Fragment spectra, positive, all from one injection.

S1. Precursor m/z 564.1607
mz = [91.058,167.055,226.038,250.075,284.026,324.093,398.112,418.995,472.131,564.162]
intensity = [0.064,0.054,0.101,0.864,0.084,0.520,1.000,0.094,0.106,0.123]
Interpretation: Unknown. Observed at 10.5 min.

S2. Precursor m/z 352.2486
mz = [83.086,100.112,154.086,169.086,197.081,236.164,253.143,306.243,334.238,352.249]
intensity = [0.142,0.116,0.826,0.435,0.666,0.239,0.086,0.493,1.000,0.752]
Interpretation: C20H34NO4+; most likely C20H33NO4 as [M+H]+. No structure assigned. Confidence 0.85. Observed at 10.5 min.
Peak assignments: 83.086 C6H11+; 100.112 C6H14N+; 154.086 C8H12NO2+; 169.086 C9H13O3+; 197.081 C10H13O4+; 236.164 C14H22NO2+; 253.143 C14H21O4+; 306.243 C19H32NO2+; 334.238 C20H32NO3+; 352.249 C20H34NO4+ precursor

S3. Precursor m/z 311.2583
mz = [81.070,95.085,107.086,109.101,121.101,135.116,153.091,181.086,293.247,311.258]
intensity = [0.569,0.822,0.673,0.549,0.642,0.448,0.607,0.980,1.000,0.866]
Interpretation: The ion is C19H35O3+. Confidence 1.00. Observed at 10.8 min.
Peak assignments: 81.070 C6H9+; 95.085 C7H11+; 107.086 C8H11+; 109.101 C8H13+; 135.116 C10H15+; 153.091 C9H13O2+; 293.247 C19H33O2+; 311.258 C19H35O3+ precursor

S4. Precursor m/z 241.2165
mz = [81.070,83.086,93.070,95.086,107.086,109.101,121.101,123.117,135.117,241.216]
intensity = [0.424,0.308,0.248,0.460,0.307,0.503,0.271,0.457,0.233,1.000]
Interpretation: C15H29O2+; most likely C15H28O2 as [M+H]+. No structure assigned. Confidence 0.95. Observed at 10.3 min.
Peak assignments: 81.070 C6H9+; 83.086 C6H11+; 93.070 C7H9+; 95.086 C7H11+; 107.086 C8H11+; 109.101 C8H13+; 123.117 C9H15+; 241.216 C15H29O2+ precursor

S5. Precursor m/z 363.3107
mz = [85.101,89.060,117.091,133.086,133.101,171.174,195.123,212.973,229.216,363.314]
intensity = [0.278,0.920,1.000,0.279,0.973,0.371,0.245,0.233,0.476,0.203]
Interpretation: C20H43O5+; most likely C20H42O5 as [M+H]+. No structure assigned. Confidence 0.98. Observed at 10.9 min.
Peak assignments: 85.101 C6H13+; 117.091 C6H13O2+; 133.101 C10H13+; 171.174 C11H23O+; 195.123 C8H19O5+; 229.216 C14H29O2+; 363.314 C20H43O5+ precursor
Ranked candidates for C20H42O5 [M+H]+: CCCCCCCCOCC(C)OCC(C)OCC(C)OCC(C)O: 0.12; 2-[2-[2-(2-octoxypropoxy)propoxy]propoxy]propan-1-ol, CCCCCCCCOC(C)COC(C)COC(C)COC(C)CO: 0.04; not listed: 0.84

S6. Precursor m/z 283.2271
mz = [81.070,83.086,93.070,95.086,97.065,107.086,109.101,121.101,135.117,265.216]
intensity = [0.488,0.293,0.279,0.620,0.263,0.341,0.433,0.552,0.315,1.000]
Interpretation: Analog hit: FA 18:2;O3 | [M+H-H2O]+ | delta -27.9949 | -CO. That gives C17H31O3+. Treat the relationship as a lead only. Observed at 10.3 min.
Peak assignments: 81.070 C6H9+; 83.086 C6H11+; 93.070 C7H9+; 95.086 C7H11+; 97.065 C6H9O+; 107.086 C8H11+; 109.101 C8H13+; 135.117 C10H15+; 265.216 C17H29O2+

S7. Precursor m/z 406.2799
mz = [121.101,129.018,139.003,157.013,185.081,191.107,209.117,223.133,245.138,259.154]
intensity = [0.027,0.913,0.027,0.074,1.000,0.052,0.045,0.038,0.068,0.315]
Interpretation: C20H40NO7+; most likely C20H36O7 as [M+NH4]+. No structure assigned. Confidence 0.98. Observed at 10.5 min.
Peak assignments: 129.018 C5H5O4+; 157.013 C6H5O5+; 185.081 C9H13O4+; 191.107 C12H15O2+; 209.117 C12H17O3+; 245.138 C12H21O5+; 259.154 C13H23O5+
Ranked candidates for C20H36O7 [M+NH4]+: CCCCCCOC(=O)C(O)(CC(=O)OCCCC)CC(=O)OCCCC: 0.28; CCCCCCOC(=O)CC(O)(CC(=O)OCCCC)C(=O)OCCCC (in silico): 0.15; tributyl 2-ethoxypropane-1,2,3-tricarboxylate, CCCCOC(=O)CC(CC(=O)OCCCC)(OCC)C(=O)OCCCC: 0.04; not listed: 0.53

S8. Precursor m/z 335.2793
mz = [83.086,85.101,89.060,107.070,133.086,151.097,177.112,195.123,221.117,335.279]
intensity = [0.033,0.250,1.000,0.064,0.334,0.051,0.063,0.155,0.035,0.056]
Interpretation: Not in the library, but it fragments like Tetraethyleneglycol monobutyl ether (CCCCOCCOCCOCCOCCO) offset by +84.0939 = +C6H12. That gives C18H38O5 ([M+H]+). The link is tentative. Observed at 10.4 min.
Peak assignments: 83.086 C6H11+; 107.070 C4H11O3+; 151.097 C6H15O4+; 195.123 C8H19O5+; 335.279 C18H39O5+ precursor

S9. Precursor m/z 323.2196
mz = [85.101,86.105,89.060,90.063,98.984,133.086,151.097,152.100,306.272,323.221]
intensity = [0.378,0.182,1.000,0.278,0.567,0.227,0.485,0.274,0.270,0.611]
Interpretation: C17H32NaO4+; most likely C17H32O4 as [M+Na]+. No structure assigned. Likely class: Fatty Acyls. This ion alone may not settle the call. Confidence 0.92. Observed at 10.7 min.
Peak assignments: 85.101 C6H13+; 151.097 C6H15O4+; 323.221 C17H32NaO4+ precursor

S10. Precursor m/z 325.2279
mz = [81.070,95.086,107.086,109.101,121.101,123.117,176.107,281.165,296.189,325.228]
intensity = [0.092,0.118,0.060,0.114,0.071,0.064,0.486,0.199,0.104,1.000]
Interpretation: The ion is C21H29N2O+. Confidence 1.00. Observed at 10.5 min.
Peak assignments: 81.070 C6H9+; 95.086 C7H11+; 107.086 C8H11+; 109.101 C8H13+; 123.117 C9H15+; 176.107 C11H14NO+; 281.165 C18H21N2O+; 296.189 C19H24N2O+•; 325.228 C21H29N2O+ precursor

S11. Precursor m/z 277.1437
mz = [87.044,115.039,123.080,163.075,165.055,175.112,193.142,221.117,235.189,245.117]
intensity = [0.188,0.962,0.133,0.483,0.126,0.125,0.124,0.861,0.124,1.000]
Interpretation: The ion is C16H21O4+. Confidence 0.98. Observed at 10.3 min.
Peak assignments: 87.044 C4H7O2+; 115.039 C5H7O3+; 163.075 C10H11O2+; 165.055 C9H9O3+; 175.112 C12H15O+; 221.117 C13H17O3+; 245.117 C15H17O3+

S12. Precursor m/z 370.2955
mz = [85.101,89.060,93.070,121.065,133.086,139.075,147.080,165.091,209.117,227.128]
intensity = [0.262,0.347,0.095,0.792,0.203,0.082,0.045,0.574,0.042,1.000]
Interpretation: C21H40NO4+; most likely C21H36O4 as [M+NH4]+. No structure assigned. Confidence 0.99. Observed at 10.7 min.
Peak assignments: 85.101 C6H13+; 93.070 C7H9+; 121.065 C8H9O+; 139.075 C8H11O2+; 147.080 C10H11O+; 165.091 C10H13O2+; 227.128 C12H19O4+
Ranked candidates for C21H36O4 [M+NH4]+: CCCCCCC(C)(C)c1ccc(OCCOCCOCCO)cc1: 0.29; not listed: 0.71

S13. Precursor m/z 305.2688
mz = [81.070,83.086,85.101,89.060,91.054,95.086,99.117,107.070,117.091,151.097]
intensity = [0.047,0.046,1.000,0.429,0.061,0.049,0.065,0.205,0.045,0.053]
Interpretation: C17H37O4+; most likely C17H36O4 as [M+H]+. No structure assigned. Confidence 0.93. Observed at 10.7 min.
Peak assignments: 81.070 C6H9+; 83.086 C6H11+; 85.101 C6H13+; 91.054 C7H7+; 95.086 C7H11+; 99.117 C7H15+; 107.070 C4H11O3+; 117.091 C6H13O2+; 151.097 C6H15O4+

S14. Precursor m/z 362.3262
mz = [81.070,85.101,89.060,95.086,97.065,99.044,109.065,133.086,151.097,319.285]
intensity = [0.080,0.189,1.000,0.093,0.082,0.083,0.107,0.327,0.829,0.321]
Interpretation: The ion is C20H44NO4+. Confidence 0.98. Observed at 11.0 min.
Peak assignments: 81.070 C6H9+; 85.101 C6H13+; 95.086 C7H11+; 97.065 C6H9O+; 99.044 C5H7O2+; 109.065 C7H9O+; 151.097 C6H15O4+; 319.285 C18H39O4+

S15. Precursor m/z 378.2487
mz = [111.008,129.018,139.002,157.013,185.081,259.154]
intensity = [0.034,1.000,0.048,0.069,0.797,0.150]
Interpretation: Neutral formula C18H32O7 ([M+NH4]+); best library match Tributyl citrate, SMILES CCCCOC(=O)CC(O)(CC(=O)OCCCC)C(=O)OCCCC. Observed at 10.6 min.
Peak assignments: 111.008 C5H3O3+; 129.018 C5H5O4+; 157.013 C6H5O5+; 185.081 C9H13O4+; 259.154 C13H23O5+

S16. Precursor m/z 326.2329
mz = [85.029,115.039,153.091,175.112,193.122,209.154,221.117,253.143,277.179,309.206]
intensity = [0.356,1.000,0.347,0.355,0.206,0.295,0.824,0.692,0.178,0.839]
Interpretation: Ion formula probably C18H32NO4+. Confidence 0.82. Observed at 10.3 min.
Peak assignments: 85.029 C4H5O2+; 115.039 C5H7O3+; 153.091 C9H13O2+; 175.112 C12H15O+; 193.122 C12H17O2+; 209.154 C13H21O2+; 253.143 C14H21O4+; 277.179 C17H25O3+; 309.206 C18H29O4+

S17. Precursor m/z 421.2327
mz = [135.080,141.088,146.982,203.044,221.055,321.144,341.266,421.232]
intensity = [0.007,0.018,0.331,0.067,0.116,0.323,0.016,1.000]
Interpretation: C18H39NaO7P+; most likely C18H39O7P as [M+Na]+. No structure assigned. Confidence 1.00. Observed at 10.4 min.
Peak assignments: 141.088 C6H14NaO2+; 146.982 C2H5NaO4P+; 203.044 C6H13NaO4P+; 221.055 C6H15NaO5P+; 321.144 C12H27NaO6P+; 341.266 C18H38NaO4+; 421.232 C18H39NaO7P+ precursor
Ranked candidates for C18H39O7P [M+Na]+: Tri(butoxyethyl)phosphate, CCCCOCCOP(=O)(OCCOCCCC)OCCOCCCC: 0.17; not listed: 0.83

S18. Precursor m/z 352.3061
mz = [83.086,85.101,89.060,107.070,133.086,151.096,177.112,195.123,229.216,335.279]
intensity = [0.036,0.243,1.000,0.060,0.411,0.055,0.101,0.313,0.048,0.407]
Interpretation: C18H42NO5+; most likely C18H38O5 as [M+NH4]+. No structure assigned. Confidence 0.99. Observed at 10.4 min.
Peak assignments: 85.101 C6H13+; 107.070 C4H11O3+; 151.096 C6H15O4+; 195.123 C8H19O5+; 335.279 C18H39O5+
Ranked candidates for C18H38O5 [M+NH4]+: 2-[2-[2-(2-decoxyethoxy)ethoxy]ethoxy]ethanol, CCCCCCCCCCOCCOCCOCCOCCO: 0.37; 2-[2-[2-[2-(8-methylnonoxy)ethoxy]ethoxy]ethoxy]ethanol, CC(C)CCCCCCCOCCOCCOCCOCCO: 0.05; not listed: 0.58

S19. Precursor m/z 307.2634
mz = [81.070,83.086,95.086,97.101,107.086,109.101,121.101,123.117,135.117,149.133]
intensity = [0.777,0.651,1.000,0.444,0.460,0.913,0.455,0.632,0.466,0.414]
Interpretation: The ion is C20H35O2+. Confidence 1.00. Observed at 10.4 min.
Peak assignments: 81.070 C6H9+; 83.086 C6H11+; 95.086 C7H11+; 97.101 C7H13+; 107.086 C8H11+; 109.101 C8H13+; 123.117 C9H15+; 135.117 C10H15+; 149.133 C11H17+

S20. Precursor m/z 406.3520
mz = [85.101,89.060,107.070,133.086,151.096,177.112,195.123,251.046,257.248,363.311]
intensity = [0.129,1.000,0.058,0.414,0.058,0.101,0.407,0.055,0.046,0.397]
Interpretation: The ion is C22H48NO5+. Likely class: Organooxygen compounds. Confidence 0.99. Observed at 10.9 min.
Peak assignments: 85.101 C6H13+; 107.070 C4H11O3+; 151.096 C6H15O4+; 195.123 C8H19O5+; 257.248 C16H33O2+; 363.311 C20H43O5+

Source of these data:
Source given for the study: environmental samples
Acquired on: Q Exactive
Preparation in this study: DOM solid-phase extracted on PPL cartridges, eluted with methanol; LC-MS on Q Exactive.
Sample: setting: water depth 12 m; material: seawater dissolved organic matter (PPL extract); extract: PPL solid-phase extraction, methanol
Title: DOM - Patagonia Fjord
